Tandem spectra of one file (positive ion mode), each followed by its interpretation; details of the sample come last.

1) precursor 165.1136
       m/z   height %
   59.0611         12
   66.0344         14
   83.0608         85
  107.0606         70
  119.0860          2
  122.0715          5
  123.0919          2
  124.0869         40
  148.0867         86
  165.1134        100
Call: Composition C8H13N4+; not identified further. Retention 9.0 min.
Peak formulas, by exact mass: m/z 59.0611 C2H7N2+ | m/z 66.0344 C4H4N+ | m/z 83.0608 C4H7N2+ | m/z 107.0606 C6H7N2+ | m/z 122.0715 C6H8N3+ | m/z 124.0869 C6H10N3+ | m/z 148.0867 C8H10N3+ | m/z 165.1134 C8H13N4+ precursor

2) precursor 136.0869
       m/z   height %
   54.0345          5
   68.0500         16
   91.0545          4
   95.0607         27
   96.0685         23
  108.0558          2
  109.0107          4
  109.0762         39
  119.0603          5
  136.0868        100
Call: Composition C7H10N3+; not identified further. Retention 9.6 min.
Peak formulas, by exact mass: m/z 54.0345 C3H4N+ | m/z 68.0500 C4H6N+ | m/z 95.0607 C5H7N2+ | m/z 108.0558 C5H6N3+ | m/z 109.0762 C6H9N2+ | m/z 119.0603 C7H7N2+ | m/z 136.0868 C7H10N3+ precursor

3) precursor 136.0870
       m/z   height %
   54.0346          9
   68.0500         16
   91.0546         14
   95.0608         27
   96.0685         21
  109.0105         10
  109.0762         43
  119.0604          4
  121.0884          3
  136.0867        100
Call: Composition C7H10N3+; not identified further. Retention 9.3 min.
Peak formulas, by exact mass: m/z 54.0346 C3H4N+ | m/z 68.0500 C4H6N+ | m/z 95.0608 C5H7N2+ | m/z 109.0762 C6H9N2+ | m/z 119.0604 C7H7N2+ | m/z 136.0867 C7H10N3+ precursor

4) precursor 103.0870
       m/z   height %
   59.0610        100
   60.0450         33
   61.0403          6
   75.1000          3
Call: Likely formula C4H10N2O ([M+H]+, ion C4H11N2O+). Retention 9.5 min.
Possible structures for C4H10N2O [M+H]+ (probability): 9% 2,5-dimethyl-1,3,4-oxadiazolidine, CC1NNC(C)O1 | 3% 3,5-dimethyl-1,2,4-oxadiazolidine, CC1NOC(C)N1 | 88% none of these
Peak formulas, by exact mass: m/z 59.0610 C2H7N2+ | m/z 60.0450 C2H6NO+

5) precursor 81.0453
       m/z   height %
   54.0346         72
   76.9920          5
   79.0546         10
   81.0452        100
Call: Likely formula C4H4N2 ([M+H]+, ion C4H5N2+). Retention 8.9 min.
Possible structures for C4H4N2 [M+H]+ (probability): 18% Pyrimidine, c1cncnc1 | 15% Pyrazine, c1cnccn1 | 7% Pyridazine, c1ccnnc1 | 60% none of these
Peak formulas, by exact mass: m/z 54.0346 C3H4N+ | m/z 81.0452 C4H5N2+ precursor

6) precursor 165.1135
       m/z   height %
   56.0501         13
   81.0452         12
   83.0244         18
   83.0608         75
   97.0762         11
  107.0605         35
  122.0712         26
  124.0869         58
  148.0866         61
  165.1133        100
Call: Composition C8H13N4+; not identified further. Retention 9.6 min.
Peak formulas, by exact mass: m/z 56.0501 C3H6N+ | m/z 81.0452 C4H5N2+ | m/z 83.0608 C4H7N2+ | m/z 97.0762 C5H9N2+ | m/z 107.0605 C6H7N2+ | m/z 122.0712 C6H8N3+ | m/z 124.0869 C6H10N3+ | m/z 148.0866 C8H10N3+ | m/z 165.1133 C8H13N4+ precursor

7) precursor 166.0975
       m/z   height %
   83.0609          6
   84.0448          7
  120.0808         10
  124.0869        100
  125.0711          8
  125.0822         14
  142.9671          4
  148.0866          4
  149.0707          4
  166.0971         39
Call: Composition C8H12N3O+; not identified further. Retention 9.3 min.
Peak formulas, by exact mass: m/z 83.0609 C4H7N2+ | m/z 84.0448 C4H6NO+ | m/z 124.0869 C6H10N3+ | m/z 125.0711 C6H9N2O+ | m/z 149.0707 C8H9N2O+ | m/z 166.0971 C8H12N3O+ precursor

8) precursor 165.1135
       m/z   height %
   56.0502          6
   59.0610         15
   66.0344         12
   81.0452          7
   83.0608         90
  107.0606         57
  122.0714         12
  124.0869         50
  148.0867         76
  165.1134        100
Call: Composition C8H13N4+; not identified further. Retention 9.4 min.
Peak formulas, by exact mass: m/z 56.0502 C3H6N+ | m/z 59.0610 C2H7N2+ | m/z 66.0344 C4H4N+ | m/z 81.0452 C4H5N2+ | m/z 83.0608 C4H7N2+ | m/z 107.0606 C6H7N2+ | m/z 122.0714 C6H8N3+ | m/z 124.0869 C6H10N3+ | m/z 148.0867 C8H10N3+ | m/z 165.1134 C8H13N4+ precursor

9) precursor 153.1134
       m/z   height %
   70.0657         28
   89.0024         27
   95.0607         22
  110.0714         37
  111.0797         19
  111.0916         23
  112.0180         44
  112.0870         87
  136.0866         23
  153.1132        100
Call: Composition C7H13N4+; not identified further. Retention 9.4 min.
Peak formulas, by exact mass: m/z 70.0657 C4H8N+ | m/z 95.0607 C5H7N2+ | m/z 110.0714 C5H8N3+ | m/z 111.0916 C6H11N2+ | m/z 112.0870 C5H10N3+ | m/z 136.0866 C7H10N3+ | m/z 153.1132 C7H13N4+ precursor

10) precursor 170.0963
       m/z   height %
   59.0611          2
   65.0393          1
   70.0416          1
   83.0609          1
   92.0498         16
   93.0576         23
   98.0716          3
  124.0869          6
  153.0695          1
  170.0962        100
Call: Composition C12H12N+; not identified further. Class: Benzene and substituted derivatives. Retention 9.6 min.
Peak formulas, by exact mass: m/z 65.0393 C5H5+ | m/z 92.0498 C6H6N+ | m/z 93.0576 C6H7N+• | m/z 153.0695 C12H9+ | m/z 170.0962 C12H12N+ precursor

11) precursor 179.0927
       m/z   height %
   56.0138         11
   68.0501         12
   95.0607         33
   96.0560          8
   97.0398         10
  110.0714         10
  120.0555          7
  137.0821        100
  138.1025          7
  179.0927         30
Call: Composition C8H11N4O+; not identified further. Class: Azoles. Retention 9.6 min.
Peak formulas, by exact mass: m/z 56.0138 C2H2NO+ | m/z 68.0501 C4H6N+ | m/z 95.0607 C5H7N2+ | m/z 96.0560 C4H6N3+ | m/z 97.0398 C4H5N2O+ | m/z 110.0714 C5H8N3+ | m/z 120.0555 C6H6N3+ | m/z 137.0821 C6H9N4+ | m/z 179.0927 C8H11N4O+ precursor

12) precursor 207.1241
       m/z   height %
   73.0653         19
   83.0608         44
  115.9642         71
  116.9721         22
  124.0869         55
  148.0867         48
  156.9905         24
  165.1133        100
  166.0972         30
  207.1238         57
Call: Composition C10H15N4O+; not identified further. Retention 9.0 min.
Peak formulas, by exact mass: m/z 73.0653 C4H9O+ | m/z 83.0608 C4H7N2+ | m/z 124.0869 C6H10N3+ | m/z 148.0867 C8H10N3+ | m/z 165.1133 C8H13N4+ | m/z 166.0972 C8H12N3O+ | m/z 207.1238 C10H15N4O+ precursor

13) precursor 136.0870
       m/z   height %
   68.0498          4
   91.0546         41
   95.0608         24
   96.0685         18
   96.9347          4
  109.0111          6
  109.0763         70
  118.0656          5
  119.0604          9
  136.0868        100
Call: Composition C7H10N3+; not identified further. Retention 9.1 min.
Peak formulas, by exact mass: m/z 68.0498 C4H6N+ | m/z 95.0608 C5H7N2+ | m/z 109.0763 C6H9N2+ | m/z 119.0604 C7H7N2+ | m/z 136.0868 C7H10N3+ precursor

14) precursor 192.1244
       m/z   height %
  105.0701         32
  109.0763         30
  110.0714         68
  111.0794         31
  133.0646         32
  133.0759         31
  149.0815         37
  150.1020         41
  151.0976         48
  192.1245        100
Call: Composition C9H14N5+; not identified further. Retention 9.6 min.
Peak formulas, by exact mass: m/z 109.0763 C6H9N2+ | m/z 110.0714 C5H8N3+ | m/z 133.0646 C7H7N3+• | m/z 133.0759 C8H9N2+ | m/z 150.1020 C8H12N3+ | m/z 151.0976 C7H11N4+ | m/z 192.1245 C9H14N5+ precursor

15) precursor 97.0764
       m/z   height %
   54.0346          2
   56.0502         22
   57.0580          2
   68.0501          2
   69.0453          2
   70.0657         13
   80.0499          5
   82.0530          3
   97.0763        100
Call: Composition C5H9N2+; not identified further. Retention 9.5 min.
Peak formulas, by exact mass: m/z 54.0346 C3H4N+ | m/z 56.0502 C3H6N+ | m/z 68.0501 C4H6N+ | m/z 69.0453 C3H5N2+ | m/z 70.0657 C4H8N+ | m/z 80.0499 C5H6N+ | m/z 97.0763 C5H9N2+ precursor

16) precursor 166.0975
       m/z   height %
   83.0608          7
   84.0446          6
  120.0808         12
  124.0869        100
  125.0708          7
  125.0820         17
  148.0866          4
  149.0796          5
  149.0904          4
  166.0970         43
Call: Likely formula C8H11N3O ([M+H]+, ion C8H12N3O+). Retention 8.9 min.
Possible structures for C8H11N3O [M+H]+ (probability): 9% N-(2,5-dimethylpyrimidin-4-yl)acetamide, CC(=O)Nc1nc(C)ncc1C (in silico) | 4% CC(=O)Nc1cnc(C)nc1C (in silico) | 4% CC(=O)Nc1nc(C)cnc1C (in silico) | 83% none of these
Peak formulas, by exact mass: m/z 83.0608 C4H7N2+ | m/z 84.0446 C4H6NO+ | m/z 124.0869 C6H10N3+ | m/z 125.0708 C6H9N2O+ | m/z 166.0970 C8H12N3O+ precursor

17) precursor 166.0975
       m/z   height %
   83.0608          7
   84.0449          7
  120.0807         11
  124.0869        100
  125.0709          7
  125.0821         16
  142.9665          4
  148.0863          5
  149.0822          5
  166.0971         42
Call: Likely formula C8H11N3O ([M+H]+, ion C8H12N3O+). Retention 9.1 min.
Possible structures for C8H11N3O [M+H]+ (probability): 9% N-(2,5-dimethylpyrimidin-4-yl)acetamide, CC(=O)Nc1nc(C)ncc1C (in silico) | 4% CC(=O)Nc1cnc(C)nc1C (in silico) | 4% CC(=O)Nc1nc(C)cnc1C (in silico) | 83% none of these
Peak formulas, by exact mass: m/z 83.0608 C4H7N2+ | m/z 84.0449 C4H6NO+ | m/z 124.0869 C6H10N3+ | m/z 125.0709 C6H9N2O+ | m/z 148.0863 C8H10N3+ | m/z 166.0971 C8H12N3O+ precursor

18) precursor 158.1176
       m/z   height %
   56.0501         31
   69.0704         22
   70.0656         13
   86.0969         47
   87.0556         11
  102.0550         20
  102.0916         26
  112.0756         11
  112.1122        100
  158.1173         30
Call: Likely formula C8H15NO2 ([M+H]+, ion C8H16NO2+). Retention 9.0 min.
Possible structures for C8H15NO2 [M+H]+ (probability): 13% 2-(ethenylamino)-4-methylpentanoic acid, C=CNC(CC(C)C)C(=O)O | 4% 2-methyl-4-(2-methylpropyl)-1,3-oxazolidin-5-one, CC(C)CC1NC(C)OC1=O | 83% none of these
Peak formulas, by exact mass: m/z 56.0501 C3H6N+ | m/z 69.0704 C5H9+ | m/z 70.0656 C4H8N+ | m/z 86.0969 C5H12N+ | m/z 102.0550 C4H8NO2+ | m/z 102.0916 C5H12NO+ | m/z 112.0756 C6H10NO+ | m/z 112.1122 C7H14N+ | m/z 158.1173 C8H16NO2+ precursor

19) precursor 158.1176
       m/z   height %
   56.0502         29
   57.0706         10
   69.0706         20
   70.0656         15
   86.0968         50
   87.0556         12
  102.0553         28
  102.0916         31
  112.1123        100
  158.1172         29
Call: Likely formula C8H15NO2 ([M+H]+, ion C8H16NO2+). Retention 9.2 min.
Possible structures for C8H15NO2 [M+H]+ (probability): 13% 2-(ethenylamino)-4-methylpentanoic acid, C=CNC(CC(C)C)C(=O)O | 4% 2-methyl-4-(2-methylpropyl)-1,3-oxazolidin-5-one, CC(C)CC1NC(C)OC1=O | 83% none of these
Peak formulas, by exact mass: m/z 56.0502 C3H6N+ | m/z 57.0706 C4H9+ | m/z 69.0706 C5H9+ | m/z 70.0656 C4H8N+ | m/z 86.0968 C5H12N+ | m/z 102.0553 C4H8NO2+ | m/z 102.0916 C5H12NO+ | m/z 112.1123 C7H14N+ | m/z 158.1172 C8H16NO2+ precursor

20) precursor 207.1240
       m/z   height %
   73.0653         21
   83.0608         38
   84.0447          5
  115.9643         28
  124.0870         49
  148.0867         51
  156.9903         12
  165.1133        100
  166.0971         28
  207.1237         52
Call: Composition C10H15N4O+; not identified further. Retention 9.7 min.
Peak formulas, by exact mass: m/z 73.0653 C4H9O+ | m/z 83.0608 C4H7N2+ | m/z 84.0447 C4H6NO+ | m/z 124.0870 C6H10N3+ | m/z 148.0867 C8H10N3+ | m/z 165.1133 C8H13N4+ | m/z 166.0971 C8H12N3O+ | m/z 207.1237 C10H15N4O+ precursor

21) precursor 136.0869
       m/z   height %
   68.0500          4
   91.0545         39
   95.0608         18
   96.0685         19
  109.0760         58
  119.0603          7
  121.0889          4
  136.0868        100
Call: Composition C7H10N3+; not identified further. Retention 8.9 min.
Peak formulas, by exact mass: m/z 68.0500 C4H6N+ | m/z 95.0608 C5H7N2+ | m/z 109.0760 C6H9N2+ | m/z 119.0603 C7H7N2+ | m/z 136.0868 C7H10N3+ precursor

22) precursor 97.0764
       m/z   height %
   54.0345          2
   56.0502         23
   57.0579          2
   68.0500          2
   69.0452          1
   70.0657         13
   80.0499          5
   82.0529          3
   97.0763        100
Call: Composition C5H9N2+; not identified further. Retention 9.4 min.
Peak formulas, by exact mass: m/z 54.0345 C3H4N+ | m/z 56.0502 C3H6N+ | m/z 68.0500 C4H6N+ | m/z 69.0452 C3H5N2+ | m/z 70.0657 C4H8N+ | m/z 80.0499 C5H6N+ | m/z 97.0763 C5H9N2+ precursor

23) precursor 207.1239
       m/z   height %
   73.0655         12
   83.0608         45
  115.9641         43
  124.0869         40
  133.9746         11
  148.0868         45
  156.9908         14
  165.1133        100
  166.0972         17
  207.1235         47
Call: Composition C10H15N4O+; not identified further. Retention 9.5 min.
Peak formulas, by exact mass: m/z 73.0655 C4H9O+ | m/z 83.0608 C4H7N2+ | m/z 124.0869 C6H10N3+ | m/z 148.0868 C8H10N3+ | m/z 165.1133 C8H13N4+ | m/z 166.0972 C8H12N3O+ | m/z 207.1235 C10H15N4O+ precursor

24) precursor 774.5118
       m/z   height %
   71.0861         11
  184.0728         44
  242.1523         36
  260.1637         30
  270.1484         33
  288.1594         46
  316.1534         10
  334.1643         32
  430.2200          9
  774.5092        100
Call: PC 36:8, C44H72NO8P, [M+H]+; phosphatidylcholine by its class-specific fragments. Retention 9.7 min.
Peak formulas, by exact mass: m/z 71.0861 C5H11+ | m/z 184.0728 C5H15NO4P+ | m/z 242.1523 C9H25NO4P+ | m/z 260.1637 C16H22NO2+ | m/z 774.5092 C44H73NO8P+ precursor

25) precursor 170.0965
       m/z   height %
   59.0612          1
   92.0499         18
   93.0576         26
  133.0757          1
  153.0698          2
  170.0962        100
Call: Composition C12H12N+; not identified further. Retention 9.0 min.
Peak formulas, by exact mass: m/z 92.0499 C6H6N+ | m/z 93.0576 C6H7N+• | m/z 153.0698 C12H9+ | m/z 170.0962 C12H12N+ precursor

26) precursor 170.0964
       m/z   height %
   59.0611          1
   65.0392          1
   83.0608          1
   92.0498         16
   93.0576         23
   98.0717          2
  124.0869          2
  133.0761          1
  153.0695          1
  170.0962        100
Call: Composition C12H12N+; not identified further. Retention 9.4 min.
Peak formulas, by exact mass: m/z 65.0392 C5H5+ | m/z 92.0498 C6H6N+ | m/z 93.0576 C6H7N+• | m/z 153.0695 C12H9+ | m/z 170.0962 C12H12N+ precursor

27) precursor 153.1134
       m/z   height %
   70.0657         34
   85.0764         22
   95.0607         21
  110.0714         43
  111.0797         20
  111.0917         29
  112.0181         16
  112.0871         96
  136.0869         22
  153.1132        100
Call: Composition C7H13N4+; not identified further. Retention 9.6 min.
Peak formulas, by exact mass: m/z 70.0657 C4H8N+ | m/z 85.0764 C4H9N2+ | m/z 95.0607 C5H7N2+ | m/z 110.0714 C5H8N3+ | m/z 111.0917 C6H11N2+ | m/z 112.0871 C5H10N3+ | m/z 136.0869 C7H10N3+ | m/z 153.1132 C7H13N4+ precursor

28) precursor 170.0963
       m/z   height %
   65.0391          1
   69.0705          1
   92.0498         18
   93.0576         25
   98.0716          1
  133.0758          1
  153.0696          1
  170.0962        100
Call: Composition C12H12N+; not identified further. Retention 9.2 min.
Peak formulas, by exact mass: m/z 92.0498 C6H6N+ | m/z 93.0576 C6H7N+• | m/z 153.0696 C12H9+ | m/z 170.0962 C12H12N+ precursor

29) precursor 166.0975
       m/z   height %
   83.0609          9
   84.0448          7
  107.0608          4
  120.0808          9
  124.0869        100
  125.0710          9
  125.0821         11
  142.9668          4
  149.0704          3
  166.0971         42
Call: Composition C8H12N3O+; not identified further. Retention 9.4 min.
Peak formulas, by exact mass: m/z 83.0609 C4H7N2+ | m/z 84.0448 C4H6NO+ | m/z 124.0869 C6H10N3+ | m/z 125.0710 C6H9N2O+ | m/z 166.0971 C8H12N3O+ precursor

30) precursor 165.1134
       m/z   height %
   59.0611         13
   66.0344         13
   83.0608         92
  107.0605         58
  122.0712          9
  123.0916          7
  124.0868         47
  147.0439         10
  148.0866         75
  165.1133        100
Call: Composition C8H13N4+; not identified further. Retention 9.2 min.
Peak formulas, by exact mass: m/z 59.0611 C2H7N2+ | m/z 66.0344 C4H4N+ | m/z 83.0608 C4H7N2+ | m/z 107.0605 C6H7N2+ | m/z 122.0712 C6H8N3+ | m/z 123.0916 C7H11N2+ | m/z 124.0868 C6H10N3+ | m/z 148.0866 C8H10N3+ | m/z 165.1133 C8H13N4+ precursor

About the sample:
Acquired on: Q Exactive Plus
Method: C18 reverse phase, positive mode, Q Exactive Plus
State: OK
Extract: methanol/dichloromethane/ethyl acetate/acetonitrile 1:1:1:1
Setting: city
Material: backyard soil
Study: Universtiy of Oklahoma USA soils 2019
